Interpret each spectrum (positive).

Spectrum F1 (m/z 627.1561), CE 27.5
61.029:4[C2H5O2+] 85.029:4[C4H5O2+] 91.040:2 97.029:2 137.024:2 153.019:3 229.050:4 257.045:2 303.050:100[C15H11O7+] 465.104:8[C21H21O12+]
Annotation: [M+H]+ of C27H30O17: Quercetin 3-O-sophoroside, O=c1c(OC2OC(CO)C(O)C(O)C2OC2OC(CO)C(O)C(O)C2O)c(-c2ccc(O)c(O)c2)oc2cc(O)cc(O)c12, or an isomer much like it. Class: Flavonoids. Confidence 0.96.
Structure candidates for C27H30O17 [M+H]+, most likely first: q-Gal-glu, O=c1c(OC2OC(CO)C(O)C(O)C2O)c(-c2ccc(O)c(O)c2)oc2cc(OC3OC(CO)C(O)C(O)C3O)cc(O)c12, p=0.24; Quercetin 3-gentiobioside, O=c1c(OC2OC(COC3OC(CO)C(O)C(O)C3O)C(O)C(O)C2O)c(-c2ccc(O)c(O)c2)oc2cc(O)cc(O)c12, p=0.07; Quercetin 3-O-sophoroside, O=c1c(OC2OC(CO)C(O)C(O)C2OC2OC(CO)C(O)C(O)C2O)c(-c2ccc(O)c(O)c2)oc2cc(O)cc(O)c12, p=0.07; Quercetin-3,4'-O-di-beta-glucoside, O=c1c(OC2OC(CO)C(O)C(O)C2O)c(-c2ccc(OC3OC(CO)C(O)C(O)C3O)c(O)c2)oc2cc(O)cc(O)c12, p=0.04; Quercetin 3-beta-laminaribioside, O=c1c(OC2OC(CO)C(O)C(OC3OC(CO)C(O)C(O)C3O)C2O)c(-c2ccc(O)c(O)c2)oc2cc(O)cc(O)c12, p=0.04; none of these, p=0.54

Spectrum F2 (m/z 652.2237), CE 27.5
59.050:41[C3H7O+] 85.029:100[C4H5O2+] 91.055:45[C7H7+] 97.029:64[C5H5O2+] 113.024:80[C5H5O3+] 141.018:34[C6H5O4+] 145.050:100[C6H9O4+] 181.101:67[C14H13+] 205.101:51[C16H13+] 215.086:68[C17H11+] 233.096:81[C17H13O+] 261.091:54[C18H13O2+] 271.045:66[C11H11O8+] 279.102:31[C18H15O3+]
Annotation: C30H38NO15+; most likely C30H34O15 as [M+NH4]+. No structure assigned. Confidence 0.94.

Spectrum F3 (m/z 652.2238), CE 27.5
57.034:38[C3H5O+] 85.029:84[C4H5O2+] 91.055:54[C7H7+] 97.029:75[C5H5O2+] 99.008:35[C4H3O3+] 113.024:68[C5H5O3+] 141.018:36[C6H5O4+] 181.101:82[C14H13+] 205.101:63[C16H13+] 215.086:89[C17H11+] 233.096:100[C17H13O+] 261.091:69[C18H13O2+] 271.045:56[C11H11O8+] 279.102:39[C18H15O3+]
Annotation: C30H38NO15+; most likely C30H34O15 as [M+NH4]+. No structure assigned. Confidence 0.94.

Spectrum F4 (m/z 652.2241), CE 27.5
57.034:29[C3H5O+] 85.029:87[C4H5O2+] 91.055:51[C7H7+] 97.029:73[C5H5O2+] 113.024:61[C5H5O3+] 131.049:32[C9H7O+] 141.018:39[C6H5O4+] 181.101:90[C14H13+] 205.102:58[C16H13+] 215.086:82[C17H11+] 233.096:100[C17H13O+] 261.091:75[C18H13O2+] 271.045:63[C11H11O8+] 279.102:46[C18H15O3+]
Annotation: C30H38NO15+; most likely C30H34O15 as [M+NH4]+. No structure assigned. Confidence 0.94.

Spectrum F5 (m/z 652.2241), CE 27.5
103.055:29[C8H7+] 131.049:100[C9H7O+] 133.052:13 134.060:35[C8H8NO+] 145.050:11[C6H9O4+] 148.076:23[C9H10NO+] 158.060:28[C10H8NO+] 176.071:77[C10H10NO2+] 194.081:86[C10H12NO3+] 204.066:29[C11H10NO3+] 222.077:11[C11H12NO4+] 250.107:14[C13H16NO4+] 624.229:56[C29H38NO14+ (loss of CO)] 652.224:26[C30H38NO15+ (precursor)]
Annotation: C30H38NO15+; most likely C30H37NO15 as [M+H]+. No structure assigned. Confidence 0.84.
Structure candidates for C30H37NO15 [M+H]+, most likely first: CC(=O)OCC12C(OC(C)=O)C(=O)C3C(O)C14OC3(C)COC(=O)c1cccnc1CCC(C)(O)C(=O)OC(C(O)C2O)C4(C)O (in silico), p=0.09; CC(=O)OC1C2C(=O)C(O)C3(CO)C(O)C(O)C4OC(=O)C(C)(OC(C)=O)CCc5ncccc5C(=O)OCC2(C)OC13C4(C)O (in silico), p=0.07; none of these, p=0.84

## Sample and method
Organism listed for the study: Euonymus alatus
Acquired on: Q Exactive
Title: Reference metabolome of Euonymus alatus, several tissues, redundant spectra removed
